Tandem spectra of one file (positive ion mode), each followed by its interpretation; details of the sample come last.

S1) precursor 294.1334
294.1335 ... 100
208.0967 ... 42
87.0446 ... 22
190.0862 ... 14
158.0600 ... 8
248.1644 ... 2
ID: Ion formula C15H20NO5+; adduct and structure open. Eluted at 1.4 min.
Peaks: m/z 87.0446 C4H7O2+; m/z 158.0600 C10H8NO+; m/z 190.0862 C11H12NO2+; m/z 208.0967 C11H14NO3+ (loss of C4H6O2); m/z 294.1335 C15H20NO5+ precursor

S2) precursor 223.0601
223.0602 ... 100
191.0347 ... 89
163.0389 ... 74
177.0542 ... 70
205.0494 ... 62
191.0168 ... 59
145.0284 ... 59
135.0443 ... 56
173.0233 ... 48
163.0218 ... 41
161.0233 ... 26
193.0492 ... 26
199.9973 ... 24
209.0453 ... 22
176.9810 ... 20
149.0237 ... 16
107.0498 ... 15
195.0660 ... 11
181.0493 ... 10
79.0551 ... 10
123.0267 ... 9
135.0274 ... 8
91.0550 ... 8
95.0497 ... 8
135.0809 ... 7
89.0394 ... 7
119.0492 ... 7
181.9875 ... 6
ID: Ion formula C11H11O5+; adduct and structure open. Eluted at 2.0 min.
Peaks: m/z 79.0551 C6H7+; m/z 89.0394 C7H5+; m/z 91.0550 C7H7+; m/z 95.0497 C6H7O+; m/z 107.0498 C7H7O+; m/z 119.0492 C8H7O+; m/z 135.0443 C8H7O2+ (loss of C3H4O3); m/z 135.0809 C9H11O+ (loss of C2O4); m/z 145.0284 C9H5O2+ (loss of C2H6O3); m/z 149.0237 C8H5O3+ (loss of C3H6O2); m/z 161.0233 C9H5O3+ (loss of C2H6O2); m/z 163.0389 C9H7O3+ (loss of C2H4O2); m/z 177.0542 C10H9O3+ (loss of CH2O2); m/z 181.0493 C9H9O4+ (loss of C2H2O); m/z 191.0347 C10H7O4+ (loss of CH4O); m/z 193.0492 C10H9O4+ (loss of CH2O); m/z 195.0660 C10H11O4+ (loss of CO); m/z 205.0494 C11H9O4+ (loss of H2O); m/z 209.0453 C10H9O5+ (loss of CH2); m/z 223.0602 C11H11O5+ precursor

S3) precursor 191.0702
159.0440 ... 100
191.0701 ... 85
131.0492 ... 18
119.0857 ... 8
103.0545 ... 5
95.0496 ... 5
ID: Ion formula C11H11O3+; adduct and structure open. Eluted at 1.9 min.
Peaks: m/z 95.0496 C6H7O+ (loss of C5H4O2); m/z 103.0545 C8H7+ (loss of C3H4O3); m/z 119.0857 C9H11+ (loss of C2O3); m/z 131.0492 C9H7O+ (loss of C2H4O2); m/z 159.0440 C10H7O2+ (loss of CH4O); m/z 191.0701 C11H11O3+ precursor

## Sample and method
Source: Stachytarpheta cayennensis
Mass spectrometer: Q Exactive
Run details: method: C18 reverse phase, positive mode, Q Exactive; extract: methanol-water (4:1); material: plant; latitude and longitude as deposited: 21.62 N, 158.02 W
Project: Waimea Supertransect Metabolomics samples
